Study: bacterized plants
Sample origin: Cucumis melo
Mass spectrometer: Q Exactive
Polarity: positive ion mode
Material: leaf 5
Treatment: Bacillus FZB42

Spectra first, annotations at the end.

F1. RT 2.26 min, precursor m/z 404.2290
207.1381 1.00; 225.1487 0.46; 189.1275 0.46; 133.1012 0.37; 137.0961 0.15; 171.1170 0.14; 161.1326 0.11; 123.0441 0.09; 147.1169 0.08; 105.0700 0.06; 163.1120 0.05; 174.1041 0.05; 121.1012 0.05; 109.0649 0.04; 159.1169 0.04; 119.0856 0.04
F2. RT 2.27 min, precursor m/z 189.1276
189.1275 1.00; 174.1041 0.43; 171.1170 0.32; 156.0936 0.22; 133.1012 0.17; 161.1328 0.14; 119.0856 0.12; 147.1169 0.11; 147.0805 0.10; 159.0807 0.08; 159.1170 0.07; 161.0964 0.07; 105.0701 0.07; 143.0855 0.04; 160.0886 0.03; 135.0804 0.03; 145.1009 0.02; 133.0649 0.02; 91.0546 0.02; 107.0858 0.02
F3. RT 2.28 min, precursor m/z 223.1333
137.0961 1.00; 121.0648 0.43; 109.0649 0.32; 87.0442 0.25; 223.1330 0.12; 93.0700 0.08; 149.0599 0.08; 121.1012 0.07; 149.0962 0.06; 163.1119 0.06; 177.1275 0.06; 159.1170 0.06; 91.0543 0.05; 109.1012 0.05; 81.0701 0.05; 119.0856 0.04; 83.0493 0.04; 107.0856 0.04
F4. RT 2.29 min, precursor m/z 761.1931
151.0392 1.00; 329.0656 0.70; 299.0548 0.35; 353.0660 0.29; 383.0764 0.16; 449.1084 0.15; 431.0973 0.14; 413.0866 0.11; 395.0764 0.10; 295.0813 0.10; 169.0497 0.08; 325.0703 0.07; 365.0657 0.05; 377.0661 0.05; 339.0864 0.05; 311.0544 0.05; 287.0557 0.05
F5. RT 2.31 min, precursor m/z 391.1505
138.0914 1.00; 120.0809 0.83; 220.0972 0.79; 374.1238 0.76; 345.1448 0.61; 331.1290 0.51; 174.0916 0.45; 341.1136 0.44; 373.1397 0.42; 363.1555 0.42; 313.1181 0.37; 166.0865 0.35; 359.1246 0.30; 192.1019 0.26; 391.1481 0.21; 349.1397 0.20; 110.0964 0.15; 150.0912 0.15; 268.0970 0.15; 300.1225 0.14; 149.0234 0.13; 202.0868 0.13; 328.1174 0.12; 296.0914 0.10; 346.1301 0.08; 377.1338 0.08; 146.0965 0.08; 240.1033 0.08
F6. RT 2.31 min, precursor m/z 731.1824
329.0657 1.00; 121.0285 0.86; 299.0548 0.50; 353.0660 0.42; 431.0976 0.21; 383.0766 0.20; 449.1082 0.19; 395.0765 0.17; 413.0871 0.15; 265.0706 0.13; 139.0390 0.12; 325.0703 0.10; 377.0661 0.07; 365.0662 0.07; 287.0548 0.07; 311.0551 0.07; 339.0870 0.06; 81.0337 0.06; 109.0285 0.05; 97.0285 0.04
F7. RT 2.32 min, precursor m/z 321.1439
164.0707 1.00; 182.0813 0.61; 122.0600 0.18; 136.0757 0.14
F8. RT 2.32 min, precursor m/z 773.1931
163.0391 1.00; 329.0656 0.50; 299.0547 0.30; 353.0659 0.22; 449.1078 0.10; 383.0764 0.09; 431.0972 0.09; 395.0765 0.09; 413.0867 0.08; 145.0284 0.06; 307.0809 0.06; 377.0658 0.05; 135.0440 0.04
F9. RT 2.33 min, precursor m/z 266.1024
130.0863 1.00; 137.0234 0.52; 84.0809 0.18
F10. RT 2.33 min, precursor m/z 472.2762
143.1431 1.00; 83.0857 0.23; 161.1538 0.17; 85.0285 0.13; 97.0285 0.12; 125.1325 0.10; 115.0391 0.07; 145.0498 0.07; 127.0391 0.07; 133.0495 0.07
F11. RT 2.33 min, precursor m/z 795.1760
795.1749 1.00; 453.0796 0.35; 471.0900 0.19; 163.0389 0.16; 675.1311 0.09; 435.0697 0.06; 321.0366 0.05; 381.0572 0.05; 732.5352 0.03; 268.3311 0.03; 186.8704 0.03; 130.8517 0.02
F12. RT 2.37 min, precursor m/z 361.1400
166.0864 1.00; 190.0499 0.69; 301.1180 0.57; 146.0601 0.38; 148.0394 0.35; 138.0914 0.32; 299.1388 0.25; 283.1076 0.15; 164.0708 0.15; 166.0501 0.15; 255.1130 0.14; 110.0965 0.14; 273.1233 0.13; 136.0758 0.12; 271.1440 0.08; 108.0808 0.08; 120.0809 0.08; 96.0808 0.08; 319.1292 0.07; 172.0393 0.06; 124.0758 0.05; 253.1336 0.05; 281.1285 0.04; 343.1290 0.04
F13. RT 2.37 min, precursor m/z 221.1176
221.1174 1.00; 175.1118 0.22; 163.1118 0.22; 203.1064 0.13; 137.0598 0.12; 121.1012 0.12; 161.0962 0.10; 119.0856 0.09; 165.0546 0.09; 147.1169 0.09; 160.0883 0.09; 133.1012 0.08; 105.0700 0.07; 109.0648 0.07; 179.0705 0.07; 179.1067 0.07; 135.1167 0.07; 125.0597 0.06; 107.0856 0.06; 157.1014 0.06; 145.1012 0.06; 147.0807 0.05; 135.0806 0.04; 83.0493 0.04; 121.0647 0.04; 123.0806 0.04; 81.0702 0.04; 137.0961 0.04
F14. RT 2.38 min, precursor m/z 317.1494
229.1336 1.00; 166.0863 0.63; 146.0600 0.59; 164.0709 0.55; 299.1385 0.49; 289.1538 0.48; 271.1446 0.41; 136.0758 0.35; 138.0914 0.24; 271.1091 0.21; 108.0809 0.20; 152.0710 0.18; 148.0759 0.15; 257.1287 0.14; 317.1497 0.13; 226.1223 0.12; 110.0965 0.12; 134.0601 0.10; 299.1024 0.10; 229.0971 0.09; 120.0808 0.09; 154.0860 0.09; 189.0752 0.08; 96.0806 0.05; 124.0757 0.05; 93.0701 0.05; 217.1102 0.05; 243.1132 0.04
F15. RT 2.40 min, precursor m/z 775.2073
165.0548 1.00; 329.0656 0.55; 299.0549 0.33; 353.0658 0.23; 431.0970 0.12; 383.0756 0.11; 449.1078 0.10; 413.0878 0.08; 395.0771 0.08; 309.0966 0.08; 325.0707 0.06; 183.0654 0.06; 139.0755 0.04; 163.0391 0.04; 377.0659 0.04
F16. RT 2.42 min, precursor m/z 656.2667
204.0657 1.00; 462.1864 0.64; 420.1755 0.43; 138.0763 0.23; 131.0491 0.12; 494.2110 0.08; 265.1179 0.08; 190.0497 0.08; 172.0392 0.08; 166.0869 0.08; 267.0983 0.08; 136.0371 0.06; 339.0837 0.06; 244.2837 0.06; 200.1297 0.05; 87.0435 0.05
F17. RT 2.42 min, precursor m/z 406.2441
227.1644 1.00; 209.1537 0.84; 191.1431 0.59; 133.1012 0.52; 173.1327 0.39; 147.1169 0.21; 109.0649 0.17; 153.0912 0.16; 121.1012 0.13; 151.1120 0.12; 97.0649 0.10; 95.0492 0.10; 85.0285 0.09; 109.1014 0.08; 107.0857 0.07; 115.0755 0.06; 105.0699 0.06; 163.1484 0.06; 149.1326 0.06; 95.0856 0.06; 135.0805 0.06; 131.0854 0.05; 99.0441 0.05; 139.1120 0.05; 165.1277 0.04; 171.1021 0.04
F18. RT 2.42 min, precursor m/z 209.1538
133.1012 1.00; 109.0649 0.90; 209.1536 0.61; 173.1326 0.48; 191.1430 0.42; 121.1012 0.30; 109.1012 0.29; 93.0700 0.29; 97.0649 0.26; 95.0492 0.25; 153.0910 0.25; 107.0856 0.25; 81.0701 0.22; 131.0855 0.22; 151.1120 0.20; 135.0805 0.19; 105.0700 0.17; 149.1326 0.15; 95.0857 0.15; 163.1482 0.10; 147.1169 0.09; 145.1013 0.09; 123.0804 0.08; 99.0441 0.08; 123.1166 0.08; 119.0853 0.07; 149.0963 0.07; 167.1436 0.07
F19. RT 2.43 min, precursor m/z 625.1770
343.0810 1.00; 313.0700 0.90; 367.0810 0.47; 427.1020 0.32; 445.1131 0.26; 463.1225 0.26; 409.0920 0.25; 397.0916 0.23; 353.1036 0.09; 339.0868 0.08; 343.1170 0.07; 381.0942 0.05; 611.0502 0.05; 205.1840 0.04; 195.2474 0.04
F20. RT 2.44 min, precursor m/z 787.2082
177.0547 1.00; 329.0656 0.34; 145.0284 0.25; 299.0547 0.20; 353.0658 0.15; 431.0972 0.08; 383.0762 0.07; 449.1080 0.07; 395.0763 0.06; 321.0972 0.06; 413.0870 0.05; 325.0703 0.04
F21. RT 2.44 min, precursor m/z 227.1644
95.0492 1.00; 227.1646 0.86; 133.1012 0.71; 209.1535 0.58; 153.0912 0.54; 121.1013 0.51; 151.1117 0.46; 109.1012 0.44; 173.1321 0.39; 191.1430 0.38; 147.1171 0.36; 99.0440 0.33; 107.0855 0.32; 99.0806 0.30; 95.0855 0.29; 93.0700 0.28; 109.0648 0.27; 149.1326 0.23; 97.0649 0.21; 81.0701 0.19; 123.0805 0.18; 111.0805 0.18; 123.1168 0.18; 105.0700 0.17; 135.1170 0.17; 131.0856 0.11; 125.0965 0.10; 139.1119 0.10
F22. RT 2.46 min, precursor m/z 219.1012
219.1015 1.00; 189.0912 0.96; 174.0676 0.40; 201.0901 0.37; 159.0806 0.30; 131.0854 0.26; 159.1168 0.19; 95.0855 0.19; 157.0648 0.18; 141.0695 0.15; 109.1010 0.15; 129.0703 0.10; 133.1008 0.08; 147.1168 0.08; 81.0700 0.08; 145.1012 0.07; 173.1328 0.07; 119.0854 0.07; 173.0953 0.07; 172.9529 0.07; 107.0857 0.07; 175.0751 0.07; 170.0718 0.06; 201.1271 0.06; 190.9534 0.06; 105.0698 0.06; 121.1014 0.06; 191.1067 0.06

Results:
F1 (404.2290): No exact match. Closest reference: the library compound, CC(=O)CCC1=C(C)C(OC2OC(CO)C(O)C(O)C2O)C(O)CC1(C)C ([M+NH4]+ 406.2435), shifted by -2.0157 (-H2). Formula C19H30O8, [M+NH4]+. Treat the relationship as a lead only.
Assigned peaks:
m/z 225.1487 C13H21O3+
m/z 207.1381 C13H19O2+
m/z 189.1275 C13H17O+
m/z 171.1170 C13H15+
m/z 161.1326 C12H17+
m/z 147.1169 C11H15+
m/z 133.1012 C10H13+
m/z 121.1012 C9H13+
m/z 119.0856 C9H11+
m/z 109.0649 C7H9O+
m/z 105.0700 C8H9+
F2 (189.1276): The ion is C13H17O+. (p = 1.00).
Assigned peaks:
m/z 189.1275 C13H17O+ (precursor)
m/z 174.1041 C12H14O+•
m/z 171.1170 C13H15+ loss of H2O
m/z 161.1328 C12H17+ loss of CO
m/z 161.0964 C11H13O+ loss of C2H4
m/z 159.1170 C12H15+ loss of CH2O
m/z 159.0807 C11H11O+ loss of C2H6
m/z 156.0936 C12H12+•
m/z 147.1169 C11H15+ loss of C2H2O
m/z 147.0805 C10H11O+ loss of C3H6
m/z 145.1009 C11H13+ loss of C2H4O
m/z 143.0855 C11H11+ loss of C2H6O
m/z 135.0804 C9H11O+ loss of C4H6
m/z 133.1012 C10H13+ loss of C3H4O
m/z 133.0649 C9H9O+ loss of C4H8
m/z 119.0856 C9H11+ loss of C4H6O
m/z 107.0858 C8H11+ loss of C5H6O
m/z 105.0701 C8H9+ loss of C5H8O
m/z 91.0546 C7H7+ loss of C6H10O
F3 (223.1333): The ion is C13H19O3+.
Assigned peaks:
m/z 223.1330 C13H19O3+ (precursor)
m/z 177.1275 C12H17O+ loss of CH2O2
m/z 163.1119 C11H15O+ loss of C2H4O2
m/z 159.1170 C12H15+ loss of CH2O2 + H2O
m/z 149.0962 C10H13O+ loss of C3H6O2
m/z 149.0599 C9H9O2+ loss of C4H10O
m/z 137.0961 C9H13O+ loss of C4H6O2
m/z 121.1012 C9H13+
m/z 121.0648 C8H9O+
m/z 119.0856 C9H11+
m/z 109.1012 C8H13+
m/z 109.0649 C7H9O+
m/z 107.0856 C8H11+
m/z 93.0700 C7H9+
m/z 91.0543 C7H7+
m/z 87.0442 C4H7O2+
m/z 83.0493 C5H7O+
m/z 81.0701 C6H9+
F4 (761.1931): Likely formula C35H36O19 ([M+H]+, ion C35H37O19+). Class: Flavonoids. (p = 1.00).
Candidates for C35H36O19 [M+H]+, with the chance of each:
COc1cc(C(=O)OCC2OC(OC3C(c4c(O)cc5oc(-c6ccc(O)c(O)c6)cc(=O)c5c4O)OC(CO)C(O)C3O)C(O)C(O)C2O)ccc1O (in silico), p=0.16
COc1cc(C(=O)OCC2OC(Oc3cc4oc(-c5ccc(O)c(O)c5)cc(=O)c4c(O)c3C3OC(CO)C(O)C(O)C3O)C(O)C(O)C2O)ccc1O (in silico), p=0.06
something else, p=0.78
Assigned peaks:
m/z 449.1084 C21H21O11+
m/z 431.0973 C21H19O10+
m/z 413.0866 C21H17O9+
m/z 395.0764 C21H15O8+
m/z 383.0764 C20H15O8+
m/z 377.0661 C21H13O7+
m/z 365.0657 C20H13O7+
m/z 353.0660 C19H13O7+
m/z 339.0864 C19H15O6+
m/z 329.0656 C17H13O7+
m/z 325.0703 C18H13O6+
m/z 311.0544 C17H11O6+
m/z 299.0548 C16H11O6+
m/z 295.0813 C14H15O7+
m/z 287.0557 C15H11O6+
m/z 169.0497 C8H9O4+
m/z 151.0392 C8H7O3+
F5 (391.1505): Likely formula C19H22N2O7 ([M+H]+, ion C19H23N2O7+).
Assigned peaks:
m/z 391.1481 C19H23N2O7+ (precursor)
m/z 377.1338 C18H21N2O7+ loss of CH2
m/z 374.1238 C19H20NO7+ loss of NH3
m/z 373.1397 C19H21N2O6+ loss of H2O
m/z 363.1555 C18H23N2O6+ loss of CO
m/z 359.1246 C18H19N2O6+ loss of CH4O
m/z 349.1397 C17H21N2O6+ loss of C2H2O
m/z 345.1448 C18H21N2O5+ loss of CH2O2
m/z 341.1136 C18H17N2O5+ loss of CH6O2
m/z 331.1290 C17H19N2O5+ loss of C2H4O2
m/z 328.1174 C18H18NO5+ loss of CH5NO2
m/z 313.1181 C17H17N2O4+ loss of C2H6O3
m/z 300.1225 C17H18NO4+ loss of C2H5NO3
m/z 296.0914 C17H14NO4+ loss of C2H9NO3
m/z 268.0970 C16H14NO3+
m/z 220.0972 C12H14NO3+
m/z 202.0868 C12H12NO2+
m/z 192.1019 C11H14NO2+
m/z 174.0916 C11H12NO+
m/z 166.0865 C9H12NO2+
m/z 150.0912 C9H12NO+
m/z 149.0234 C8H5O3+
m/z 146.0965 C10H12N+
m/z 138.0914 C8H12NO+
m/z 120.0809 C8H10N+
m/z 110.0964 C7H12N+
F6 (731.1824): Likely formula C34H34O18 ([M+H]+, ion C34H35O18+). Class: Flavonoids. (p = 1.00).
Assigned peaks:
m/z 449.1082 C21H21O11+
m/z 431.0976 C21H19O10+
m/z 413.0871 C21H17O9+
m/z 395.0765 C21H15O8+
m/z 383.0766 C20H15O8+
m/z 377.0661 C21H13O7+
m/z 365.0662 C20H13O7+
m/z 353.0660 C19H13O7+
m/z 339.0870 C19H15O6+
m/z 329.0657 C17H13O7+
m/z 325.0703 C18H13O6+
m/z 311.0551 C17H11O6+
m/z 299.0548 C16H11O6+
m/z 287.0548 C15H11O6+
m/z 265.0706 C13H13O6+
m/z 139.0390 C7H7O3+
m/z 121.0285 C7H5O2+
m/z 109.0285 C6H5O2+
m/z 97.0285 C5H5O2+
m/z 81.0337 C5H5O+
F7 (321.1439): The ion is C16H21N2O5+. (p = 0.98).
Assigned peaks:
m/z 182.0813 C9H12NO3+
m/z 164.0707 C9H10NO2+
m/z 136.0757 C8H10NO+
m/z 122.0600 C7H8NO+
F8 (773.1931): Likely formula C36H36O19 ([M+H]+, ion C36H37O19+). Class: Flavonoids. (p = 1.00).
Candidates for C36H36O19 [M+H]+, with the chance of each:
O=C(C=Cc1ccc(O)c(O)c1)OCC1OC(OC2C(c3c(O)cc4oc(-c5ccc(O)c(O)c5)cc(=O)c4c3O)OC(CO)C(O)C2O)C(O)C(O)C1O (in silico), p=0.14
O=C(C=Cc1ccc(O)c(O)c1)OCC1OC(Oc2cc3oc(-c4ccc(O)c(O)c4)cc(=O)c3c(O)c2C2OC(CO)C(O)C(O)C2O)C(O)C(O)C1O (in silico), p=0.06
something else, p=0.80
Assigned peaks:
m/z 449.1078 C21H21O11+
m/z 431.0972 C21H19O10+
m/z 413.0867 C21H17O9+
m/z 395.0765 C21H15O8+
m/z 383.0764 C20H15O8+
m/z 377.0658 C21H13O7+
m/z 353.0659 C19H13O7+
m/z 329.0656 C17H13O7+
m/z 307.0809 C15H15O7+
m/z 299.0547 C16H11O6+
m/z 163.0391 C9H7O3+
m/z 145.0284 C9H5O2+
m/z 135.0440 C8H7O2+
F9 (266.1024): Likely formula C13H15NO5 ([M+H]+, ion C13H16NO5+).
Candidates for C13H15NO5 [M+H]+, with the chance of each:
1-(2,4-dihydroxybenzoyl)piperidine-2-carboxylic acid, O=C(O)C1CCCCN1C(=O)c1ccc(O)cc1O, p=0.16
1-(2,5-dihydroxybenzoyl)piperidine-2-carboxylic acid, O=C(O)C1CCCCN1C(=O)c1cc(O)ccc1O, p=0.04
CC1(C(=O)O)CCCN1C(=O)c1ccc(O)cc1O, p=0.04
1-(2,3-dihydroxybenzoyl)piperidine-2-carboxylic acid, O=C(O)C1CCCCN1C(=O)c1cccc(O)c1O, p=0.04
something else, p=0.72
Assigned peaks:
m/z 137.0234 C7H5O3+
m/z 130.0863 C6H12NO2+
m/z 84.0809 C5H10N+
F10 (472.2762): Likely formula C20H38O11 ([M+NH4]+, ion C20H42NO11+). Class: Fatty Acyls.
Assigned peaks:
m/z 161.1538 C9H21O2+
m/z 145.0498 C6H9O4+
m/z 143.1431 C9H19O+
m/z 133.0495 C5H9O4+
m/z 127.0391 C6H7O3+
m/z 125.1325 C9H17+
m/z 115.0391 C5H7O3+
m/z 97.0285 C5H5O2+
m/z 85.0285 C4H5O2+
m/z 83.0857 C6H11+
F11 (795.1760): Likely formula C36H36O19 ([M+Na]+, ion C36H36NaO19+). Class: Flavonoids. (p = 0.99).
Candidates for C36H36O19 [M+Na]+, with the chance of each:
O=C(C=Cc1ccc(O)c(O)c1)OCC1OC(OC2C(c3c(O)cc4oc(-c5ccc(O)c(O)c5)cc(=O)c4c3O)OC(CO)C(O)C2O)C(O)C(O)C1O (in silico), p=0.18
O=C(C=Cc1ccc(O)c(O)c1)OCC1OC(Oc2cc3oc(-c4ccc(O)c(O)c4)cc(=O)c3c(O)c2C2OC(CO)C(O)C(O)C2O)C(O)C(O)C1O (in silico), p=0.03
something else, p=0.79
Assigned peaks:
m/z 795.1749 C36H36NaO19+ (precursor)
m/z 675.1311 C32H28NaO15+
m/z 471.0900 C21H20NaO11+
m/z 453.0796 C21H18NaO10+
m/z 435.0697 C21H16NaO9+
m/z 381.0572 C18H14NaO8+
m/z 321.0366 C16H10NaO6+
m/z 163.0389 C9H7O3+
F12 (361.1400): Likely formula C18H20N2O6 ([M+H]+, ion C18H21N2O6+).
Assigned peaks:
m/z 343.1290 C18H19N2O5+ loss of H2O
m/z 319.1292 C16H19N2O5+ loss of C2H2O
m/z 301.1180 C16H17N2O4+ loss of C2H4O2
m/z 299.1388 C17H19N2O3+ loss of CH2O3
m/z 283.1076 C16H15N2O3+ loss of C2H6O3
m/z 281.1285 C17H17N2O2+ loss of CH4O4
m/z 273.1233 C15H17N2O3+ loss of C3H4O3
m/z 271.1440 C16H19N2O2+ loss of C2H2O4
m/z 255.1130 C15H15N2O2+
m/z 253.1336 C16H17N2O+
m/z 190.0499 C10H8NO3+
m/z 172.0393 C10H6NO2+
m/z 166.0864 C9H12NO2+
m/z 166.0501 C8H8NO3+
m/z 164.0708 C9H10NO2+
m/z 148.0394 C8H6NO2+
m/z 146.0601 C9H8NO+
m/z 138.0914 C8H12NO+
m/z 136.0758 C8H10NO+
m/z 124.0758 C7H10NO+
m/z 120.0809 C8H10N+
m/z 110.0965 C7H12N+
m/z 108.0808 C7H10N+
m/z 96.0808 C6H10N+
F13 (221.1176): The ion is C13H17O3+.
Assigned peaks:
m/z 221.1174 C13H17O3+ (precursor)
m/z 203.1064 C13H15O2+ loss of H2O
m/z 179.1067 C11H15O2+ loss of C2H2O
m/z 179.0705 C10H11O3+ loss of C3H6
m/z 175.1118 C12H15O+ loss of CH2O2
m/z 165.0546 C9H9O3+ loss of C4H8
m/z 163.1118 C11H15O+ loss of C2H2O2
m/z 161.0962 C11H13O+ loss of C2H4O2
m/z 160.0883 C11H12O+•
m/z 157.1014 C12H13+ loss of CH2O2 + H2O
m/z 147.1169 C11H15+ loss of C2H2O3
m/z 147.0807 C10H11O+ loss of C3H6O2
m/z 145.1012 C11H13+ loss of C2H4O3
m/z 137.0961 C9H13O+ loss of C4H4O2
m/z 137.0598 C8H9O2+ loss of C5H8O
m/z 135.1167 C10H15+ loss of C3H2O3
m/z 135.0806 C9H11O+ loss of C4H6O2
m/z 133.1012 C10H13+ loss of C3H4O3
m/z 125.0597 C7H9O2+ loss of C6H8O
m/z 123.0806 C8H11O+ loss of C5H6O2
m/z 121.1012 C9H13+
m/z 121.0647 C8H9O+
m/z 119.0856 C9H11+
m/z 109.0648 C7H9O+
m/z 107.0856 C8H11+
m/z 105.0700 C8H9+
m/z 83.0493 C5H7O+
m/z 81.0702 C6H9+
F14 (317.1494): The ion is C17H21N2O4+.
Assigned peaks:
m/z 317.1497 C17H21N2O4+ (precursor)
m/z 299.1385 C17H19N2O3+ loss of H2O
m/z 271.1446 C16H19N2O2+ loss of CH2O2
m/z 257.1287 C15H17N2O2+ loss of C2H4O2
m/z 243.1132 C14H15N2O2+ loss of C3H6O2
m/z 229.1336 C14H17N2O+ loss of C3H4O3
m/z 229.0971 C13H13N2O2+ loss of C4H8O2
m/z 226.1223 C15H16NO+ loss of C2H5NO3
m/z 166.0863 C9H12NO2+
m/z 164.0709 C9H10NO2+
m/z 154.0860 C8H12NO2+
m/z 152.0710 C8H10NO2+
m/z 148.0759 C9H10NO+
m/z 146.0600 C9H8NO+
m/z 138.0914 C8H12NO+
m/z 136.0758 C8H10NO+
m/z 134.0601 C8H8NO+
m/z 124.0757 C7H10NO+
m/z 120.0808 C8H10N+
m/z 110.0965 C7H12N+
m/z 108.0809 C7H10N+
m/z 96.0806 C6H10N+
m/z 93.0701 C7H9+
F15 (775.2073): Likely formula C36H38O19 ([M+H]+, ion C36H39O19+). Class: Flavonoids.
Assigned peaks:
m/z 449.1078 C21H21O11+
m/z 431.0970 C21H19O10+
m/z 413.0878 C21H17O9+
m/z 395.0771 C21H15O8+
m/z 383.0756 C20H15O8+
m/z 377.0659 C21H13O7+
m/z 353.0658 C19H13O7+
m/z 329.0656 C17H13O7+
m/z 325.0707 C18H13O6+
m/z 309.0966 C15H17O7+
m/z 299.0549 C16H11O6+
m/z 183.0654 C9H11O4+
m/z 165.0548 C9H9O3+
m/z 163.0391 C9H7O3+
m/z 139.0755 C8H11O2+
F16 (656.2667): No annotation.
F17 (406.2441): Likely formula C19H32O8 ([M+NH4]+, ion C19H36NO8+).
Assigned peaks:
m/z 227.1644 C13H23O3+
m/z 209.1537 C13H21O2+
m/z 191.1431 C13H19O+
m/z 173.1327 C13H17+
m/z 171.1021 C9H15O3+
m/z 165.1277 C11H17O+
m/z 163.1484 C12H19+
m/z 153.0912 C9H13O2+
m/z 151.1120 C10H15O+
m/z 149.1326 C11H17+
m/z 147.1169 C11H15+
m/z 139.1120 C9H15O+
m/z 135.0805 C9H11O+
m/z 133.1012 C10H13+
m/z 131.0854 C10H11+
m/z 121.1012 C9H13+
m/z 115.0755 C6H11O2+
m/z 109.1014 C8H13+
m/z 109.0649 C7H9O+
m/z 107.0857 C8H11+
m/z 105.0699 C8H9+
m/z 99.0441 C5H7O2+
m/z 97.0649 C6H9O+
m/z 95.0856 C7H11+
m/z 95.0492 C6H7O+
m/z 85.0285 C4H5O2+
F18 (209.1538): The ion is C13H21O2+. (p = 1.00).
Assigned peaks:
m/z 209.1536 C13H21O2+ (precursor)
m/z 191.1430 C13H19O+ loss of H2O
m/z 173.1326 C13H17+ loss of 2 H2O
m/z 167.1436 C11H19O+ loss of C2H2O
m/z 163.1482 C12H19+ loss of CH2O2
m/z 153.0910 C9H13O2+ loss of C4H8
m/z 151.1120 C10H15O+ loss of C3H6O
m/z 149.1326 C11H17+ loss of C2H4O2
m/z 149.0963 C10H13O+ loss of C3H8O
m/z 147.1169 C11H15+ loss of C2H6O2
m/z 145.1013 C11H13+ loss of C2H8O2
m/z 135.0805 C9H11O+ loss of C4H10O
m/z 133.1012 C10H13+ loss of C3H8O2
m/z 131.0855 C10H11+ loss of C3H10O2
m/z 123.1166 C9H15+ loss of C4H6O2
m/z 123.0804 C8H11O+ loss of C5H10O
m/z 121.1012 C9H13+ loss of C4H8O2
m/z 119.0853 C9H11+ loss of C4H10O2
m/z 109.1012 C8H13+
m/z 109.0649 C7H9O+
m/z 107.0856 C8H11+
m/z 105.0700 C8H9+
m/z 99.0441 C5H7O2+
m/z 97.0649 C6H9O+
m/z 95.0857 C7H11+
m/z 95.0492 C6H7O+
m/z 93.0700 C7H9+
m/z 81.0701 C6H9+
F19 (625.1770): The ion is C28H33O16+. Class: Flavonoids.
Assigned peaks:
m/z 463.1225 C22H23O11+
m/z 445.1131 C22H21O10+
m/z 427.1020 C22H19O9+
m/z 397.0916 C21H17O8+
m/z 367.0810 C20H15O7+
m/z 343.1170 C19H19O6+
m/z 343.0810 C18H15O7+
m/z 339.0868 C19H15O6+
m/z 313.0700 C17H13O6+
F20 (787.2082): [M+H]+ of C37H38O19: COc1cc(C=CC(=O)OCC2OC(OC3C(c4c(O)cc5oc(-c6ccc(O)c(O)c6)cc(=O)c5c4O)OC(CO)C(O)C3O)C(O)C(O)C2O)ccc1O, or an isomer much like it. Class: Flavonoids. (p = 0.99).
Candidates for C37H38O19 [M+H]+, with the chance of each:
COc1cc(C=CC(=O)OCC2OC(OC3C(c4c(O)cc5oc(-c6ccc(O)c(O)c6)cc(=O)c5c4O)OC(CO)C(O)C3O)C(O)C(O)C2O)ccc1O, p=0.19
7-O-(6-feruoylglucosyl)isoorientin, COc1cc(C=CC(=O)OCC2OC(Oc3cc4oc(-c5ccc(O)c(O)c5)cc(=O)c4c(O)c3C3OC(CO)C(O)C(O)C3O)C(O)C(O)C2O)ccc1O, p=0.08
something else, p=0.73
Assigned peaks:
m/z 449.1080 C21H21O11+
m/z 431.0972 C21H19O10+
m/z 413.0870 C21H17O9+
m/z 395.0763 C21H15O8+
m/z 383.0762 C20H15O8+
m/z 353.0658 C19H13O7+
m/z 329.0656 C17H13O7+
m/z 325.0703 C18H13O6+
m/z 321.0972 C16H17O7+
m/z 299.0547 C16H11O6+
m/z 177.0547 C10H9O3+
m/z 145.0284 C9H5O2+
F21 (227.1644): The ion is C13H23O3+. Possibly an in-source product of F17.
Assigned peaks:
m/z 227.1646 C13H23O3+ (precursor)
m/z 209.1535 C13H21O2+ loss of H2O
m/z 191.1430 C13H19O+ loss of 2 H2O
m/z 173.1321 C13H17+ loss of 3 H2O
m/z 153.0912 C9H13O2+ loss of C4H10O
m/z 151.1117 C10H15O+ loss of C3H8O2
m/z 149.1326 C11H17+ loss of C2H6O3
m/z 147.1171 C11H15+ loss of C2H8O3
m/z 139.1119 C9H15O+ loss of C4H8O2
m/z 135.1170 C10H15+ loss of C3H8O3
m/z 133.1012 C10H13+ loss of C3H10O3
m/z 131.0856 C10H11+ loss of C3H12O3
m/z 125.0965 C8H13O+
m/z 123.1168 C9H15+
m/z 123.0805 C8H11O+
m/z 121.1013 C9H13+
m/z 111.0805 C7H11O+
m/z 109.1012 C8H13+
m/z 109.0648 C7H9O+
m/z 107.0855 C8H11+
m/z 105.0700 C8H9+
m/z 99.0806 C6H11O+
m/z 99.0440 C5H7O2+
m/z 97.0649 C6H9O+
m/z 95.0855 C7H11+
m/z 95.0492 C6H7O+
m/z 93.0700 C7H9+
m/z 81.0701 C6H9+
F22 (219.1012): The ion is C13H15O3+. May be an in-source fragment.
Assigned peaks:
m/z 219.1015 C13H15O3+ (precursor)
m/z 191.1067 C12H15O2+ loss of CO
m/z 189.0912 C12H13O2+ loss of CH2O
m/z 175.0751 C11H11O2+ loss of C2H4O
m/z 174.0676 C11H10O2+•
m/z 173.0953 C12H13O+ loss of CH2O2
m/z 159.0806 C11H11O+ loss of C2H4O2
m/z 157.0648 C11H9O+ loss of C2H6O2
m/z 147.1168 C11H15+ loss of C2O3
m/z 145.1012 C11H13+ loss of C2H2O3
m/z 141.0695 C11H9+ loss of C2H6O3
m/z 133.1008 C10H13+ loss of C3H2O3
m/z 131.0854 C10H11+ loss of C3H4O3
m/z 129.0703 C10H9+ loss of C3H6O3
m/z 121.1014 C9H13+ loss of C4H2O3
m/z 119.0854 C9H11+
m/z 107.0857 C8H11+
m/z 105.0698 C8H9+
m/z 95.0855 C7H11+
m/z 81.0700 C6H9+
